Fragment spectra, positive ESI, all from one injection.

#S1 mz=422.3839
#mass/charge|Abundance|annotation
70.886|7|
133.087|4|
151.097|20|C6H15O4+
151.114|11|
319.286|100|C18H39O4+
319.309|4|
405.351|9|
422.384|33|C23H52NO5+ precursor
Result: Ion C23H52NO5+, likely [M+NH4]+ of C23H48O5; structure open. (p = 0.94). Observed at 169 s.

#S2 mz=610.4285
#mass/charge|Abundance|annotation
141.024|2|
151.076|40|C9H11O2+
175.077|6|
327.111|3|
355.070|2|
417.372|99|C28H49O2+
441.373|6|C30H49O2+
482.379|19|C32H50O3+•
557.382|32|C34H53O6+ loss of 2 H2O + NH3
610.433|100|C34H60NO8+ precursor
Result: Ion C34H60NO8+, likely [M+NH4]+ of C34H56O8; structure open. Likely class: Prenol lipids. (p = 0.99). Observed at 180 s.
Candidates for C34H56O8 [M+NH4]+, with the chance of each: Cc1c(OC2OC(C(=O)O)C(O)C(O)C2O)cc2c(c1C)OC(C)(CCCC(C)CCCC(C)CCCC(C)C)CC2 (in silico), p=0.19; something else, p=0.81

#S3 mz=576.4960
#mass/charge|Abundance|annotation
109.104|2|
123.117|2|
137.135|2|
195.042|3|
279.232|46|C18H31O2+
403.358|2|
473.357|3|
475.370|3|
523.449|9|C36H59O2+ loss of 2 H2O + NH3
523.469|3|
541.460|14|C36H61O3+ loss of H2O + NH3
558.440|2|
558.462|8|
559.472|100|C36H63O4+ loss of NH3
574.683|2|
576.497|71|C36H66NO4+ precursor
Result: Ion C36H66NO4+, likely [M+NH4]+ of C36H62O4; structure open. (p = 0.94). Observed at 232 s.

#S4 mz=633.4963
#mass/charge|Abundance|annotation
59.068|1|
184.074|43|C5H15NO4P+
195.038|3|
224.062|2|
225.067|1|
299.135|4|
339.044|3|
343.011|2|
359.066|4|
374.103|5|
498.163|4|
615.159|1|
631.128|3|
633.497|100|C34H70N2O6P+ precursor
Result: Lipid: SM 29:1;O2 (C34H69N2O6P, [M+H]+). Observed at 233 s.

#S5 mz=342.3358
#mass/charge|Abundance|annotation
57.077|11|
69.072|6|
71.091|5|
83.090|3|
109.101|4|
111.128|4|
113.132|5|C8H17+
125.099|3|
139.112|5|C9H15O+
153.128|7|C10H17O+
171.136|5|
195.174|4|
209.186|5|
227.207|14|
240.986|22|
289.289|13|C21H37+ loss of 2 H2O + NH3
307.295|10|
325.311|100|C21H41O2+ loss of NH3
Result: The ion is C21H44NO2+. (p = 0.97). Observed at 243 s.

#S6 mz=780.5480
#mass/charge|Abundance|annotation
86.102|1|
124.999|1|C2H6O4P+
184.073|13|C5H15NO4P+
512.443|2|
597.486|3|
621.495|1|
636.429|1|
636.456|1|
695.394|2|
695.508|13|C43H70NO4P+•
695.530|1|
721.453|2|
721.492|3|
762.500|5|
780.553|100|C44H79NO8P+ precursor
Result: phosphatidylcholine; PC 36:5; C44H78NO8P; [M+H]+. Observed at 271 s.

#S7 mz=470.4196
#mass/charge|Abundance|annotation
226.219|3|
270.243|100|C16H32NO2+
288.251|9|
452.409|11|C28H54NO3+ loss of H2O
Result: Ion C28H56NO4+, likely [M+H]+ of C28H55NO4; structure open. Likely class: Fatty Acyls. (p = 0.99). Observed at 279 s.
Candidates for C28H55NO4 [M+H]+, with the chance of each: 2-[dodecanoyl(2-hydroxyethyl)amino]ethyl dodecanoate, CCCCCCCCCCCC(=O)OCCN(CCO)C(=O)CCCCCCCCCCC, p=0.43; 2-(2-dodecanoyloxyethylamino)ethyl dodecanoate, CCCCCCCCCCCC(=O)OCCNCCOC(=O)CCCCCCCCCCC, p=0.08; something else, p=0.49

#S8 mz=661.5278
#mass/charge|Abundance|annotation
125.001|2|
184.074|78|C5H15NO4P+
643.517|2|
661.527|100|C36H74N2O6P+ precursor
Result: Ion C36H74N2O6P+, likely [M+H]+ of C36H73N2O6P; structure open. Likely class: Sphingolipids. (p = 0.99). Observed at 280 s.

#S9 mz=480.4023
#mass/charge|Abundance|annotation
125.060|7|C7H9O2+
137.060|9|C8H9O2+
167.071|12|C9H11O3+
174.154|10|
191.105|7|
277.223|8|
291.232|5|C19H31O2+
385.340|8|
385.360|7|
403.357|32|C27H47O2+ loss of C2H7NO2
417.373|21|C28H49O2+ loss of CH5NO2
420.404|4|
427.362|13|
439.364|12|
443.984|6|
445.367|100|C29H49O3+ loss of H2O + NH3
463.378|77|C29H51O4+ loss of NH3
480.402|74|C29H54NO4+ precursor
Result: The ion is C29H54NO4+. (p = 0.99). Observed at 294 s.

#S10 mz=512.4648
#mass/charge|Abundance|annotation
60.082|2|
85.028|9|C4H5O2+
95.086|2|C7H11+
125.055|3|
391.351|4|
453.397|11|C28H53O4+ loss of C3H9N
510.841|1|
512.465|100|C31H62NO4+ precursor
Result: Lipid: CAR 24:0 (C31H61NO4, [M+H]+). Observed at 300 s.

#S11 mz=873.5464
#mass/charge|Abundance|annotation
184.070|2|
219.173|2|
327.291|10|C20H39O3+
569.307|3|
613.520|100|C40H69O4+
813.470|4|
813.544|5|
814.496|3|
Result: Lipid PI 37:4 (C46H81O13P, [M+H]+); chains and positions are not fixed. (p = 0.98). Observed at 336 s.

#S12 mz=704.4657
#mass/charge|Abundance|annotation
125.000|4|C2H6O4P+
184.074|100|C5H15NO4P+
185.077|26|
686.568|5|
702.346|4|
Result: Level 3: PC O-32:8 | C40H66NO7P | [M+H]+. Sum composition; the individual chains are not resolved. Observed at 350 s.

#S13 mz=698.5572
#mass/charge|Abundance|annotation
236.237|1|
252.267|5|
264.268|26|C18H34N+
272.258|1|C16H34NO2+
280.264|1|
282.276|2|
502.501|2|C34H64NO+
506.490|4|
506.516|1|
518.493|29|C34H64NO2+
520.509|8|C34H66NO2+
536.505|9|C34H66NO3+
591.357|1|
698.555|100|C40H76NO8+ precursor
Result: Fragments are those of a hexosylceramide. Mass fits HexCer 18:1;O2/16:1, C40H75NO8, as [M+H]+. Observed at 355 s.

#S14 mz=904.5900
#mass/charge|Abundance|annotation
341.308|5|
627.535|100|C41H71O4+
887.566|13|C47H84O13P+ loss of NH3
Result: Lipid: PI 38:4 (C47H83O13P, [M+NH4]+). Observed at 356 s.

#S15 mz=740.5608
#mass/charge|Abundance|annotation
184.073|22|C5H15NO4P+
478.327|1|
528.515|3|C36H66NO+
546.519|2|
556.506|1|
557.508|3|
598.500|1|
599.501|13|C39H67O4+
681.503|4|
692.481|1|
711.045|3|
738.214|1|
738.539|1|
740.566|100|C42H79NO7P+ precursor
Result: ether phosphatidylcholine; PC O-34:4; C42H78NO7P; [M+H]+. Only the total of carbons and double bonds is known. Observed at 358 s.

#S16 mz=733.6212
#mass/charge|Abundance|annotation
125.001|3|
184.074|100|C5H15NO4P+
185.077|24|
731.229|6|
Result: Fragments are those of a sphingomyelin. Mass fits SM 36:0;O2, C41H85N2O6P, as [M+H]+. Observed at 360 s.

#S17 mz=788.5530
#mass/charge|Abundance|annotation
184.072|15|C9H12O4+•
186.077|1|
361.283|1|
476.295|1|
478.322|6|C28H47O4P+•
549.510|3|
550.327|6|C30H49NO6P+
623.504|2|
645.445|1|
647.463|4|
647.505|7|
647.560|1|
660.418|1|
660.451|2|C39H65O6P+•
730.601|3|
785.435|3|
788.548|100|
Result: ether phosphatidylcholine; PC O-38:8; C46H78NO7P; [M+H]+. Observed at 361 s.

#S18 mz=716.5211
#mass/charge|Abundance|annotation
184.073|5|C5H15NO4P+
575.505|100|C37H67O4+
716.522|27|C39H75NO8P+ precursor
Result: The ion is C39H75NO8P+. Likely class: Glycerophospholipids. (p = 0.99). Observed at 372 s.

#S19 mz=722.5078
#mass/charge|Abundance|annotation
117.071|2|C9H9+
121.103|1|
131.086|2|
266.283|2|C18H36N+
267.207|3|C13H32O3P+
279.264|1|
359.260|54|C23H35O3+
361.272|2|
362.245|3|C18H37NO4P+
364.259|24|C18H39NO4P+
482.250|2|
581.492|12|
704.508|3|
722.510|100|C41H73NO7P+ precursor
Result: Ion C41H73NO7P+, likely [M+H]+ of C41H72NO7P; structure open. Likely class: Glycerophospholipids. (p = 0.98). Observed at 377 s.

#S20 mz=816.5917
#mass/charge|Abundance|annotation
124.994|1|
184.074|23|C5H15NO4P+
526.327|1|
675.533|2|
758.565|43|C46H79O6P+•
781.560|1|
808.582|1|
816.582|100|C48H83NO7P+ precursor
Result: Lipid: PC O-40:8 (C48H82NO7P, [M+H]+). Observed at 381 s.

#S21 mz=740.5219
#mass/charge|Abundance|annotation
313.274|11|C19H37O3+
599.503|100|C39H67O4+
740.523|64|C41H75NO8P+ precursor
Result: The ion is C41H75NO8P+. Likely class: Glycerophospholipids. (p = 1.00). Observed at 382 s.

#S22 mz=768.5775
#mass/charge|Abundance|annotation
184.073|11|
579.533|100|C37H71O4+
625.522|3|
626.522|4|
627.523|25|C37H71O7+
751.548|6|C40H80O10P+ loss of NH3
768.569|74|C40H83NO10P+ precursor
Result: phosphatidylglycerol (or its isomer BMP); PG 34:0; C40H79O10P; [M+NH4]+. Observed at 383 s.

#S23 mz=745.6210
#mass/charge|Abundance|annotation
86.097|1|
125.001|2|
184.073|48|C5H15NO4P+
185.077|7|
198.095|2|
576.505|2|
602.522|4|
604.527|12|
743.271|2|
743.317|2|
745.616|100|C42H86N2O6P+ precursor
Result: [M+H]+ of SM 37:1;O2, C42H85N2O6P (rule-based lipid annotation). Observed at 385 s.

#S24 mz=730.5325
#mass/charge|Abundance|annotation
184.075|14|C5H15NO4P+
589.518|100|C38H69O4+
728.269|2|
Result: The ion is C40H77NO8P+. Likely class: Glycerophospholipids. (p = 0.98). Observed at 402 s.

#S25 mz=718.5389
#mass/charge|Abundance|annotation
184.073|39|C5H15NO4P+
577.517|100|C37H69O4+
Result: The ion is C39H77NO8P+. Likely class: Glycerophospholipids. (p = 1.00). Observed at 407 s.

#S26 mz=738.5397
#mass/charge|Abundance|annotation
119.087|1|
133.101|1|
157.107|1|
184.075|6|C12H10NO+
203.180|2|C15H23+
269.227|2|C20H29+
280.297|2|
293.291|2|
361.275|38|C23H37O3+
377.096|1|
378.277|24|
452.314|1|
484.282|3|C25H43NO6P+
597.527|13|C40H69O3+
720.534|1|
736.201|2|
738.543|100|C42H77NO7P+ precursor
Result: The ion is C42H77NO7P+. Likely class: Glycerophospholipids. (p = 1.00). Observed at 415 s.

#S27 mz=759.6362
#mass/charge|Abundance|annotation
86.099|2|
125.000|4|C2H6O4P+
184.074|77|C5H15NO4P+
741.626|7|C43H86N2O5P+ loss of H2O
757.232|5|
759.636|100|C43H88N2O6P+ precursor
Result: [M+H]+ of SM 38:1;O2, C43H87N2O6P (rule-based lipid annotation). Observed at 425 s.

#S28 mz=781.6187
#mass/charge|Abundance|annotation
184.076|1|C12H10NO+
492.346|1|
598.551|17|
722.544|28|C40H78NNaO6P+ loss of C3H9N
779.155|1|
781.618|100|C43H87N2NaO6P+ precursor
Result: Ion C43H87N2NaO6P+, likely [M+Na]+ of C43H87N2O6P; structure open. Likely class: Sphingolipids. (p = 0.90). Observed at 428 s.

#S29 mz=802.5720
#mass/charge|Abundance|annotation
125.000|1|
184.074|20|C5H15NO4P+
185.076|2|
186.079|1|
198.091|1|C13H12NO+
320.329|1|
333.312|1|
384.066|1|
385.274|26|C25H37O3+
418.306|16|C22H45NO4P+
492.336|1|
508.277|1|
661.557|8|C45H73O3+
742.504|1|
742.528|1|
743.571|1|
796.604|2|
802.573|100|C47H81NO7P+ precursor
Result: The ion is C47H81NO7P+. Likely class: Glycerophospholipids. (p = 0.99). Observed at 433 s.

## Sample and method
Study organism: Homo sapiens/Rattus norvegicus
Method: QTOF positive mode
Project: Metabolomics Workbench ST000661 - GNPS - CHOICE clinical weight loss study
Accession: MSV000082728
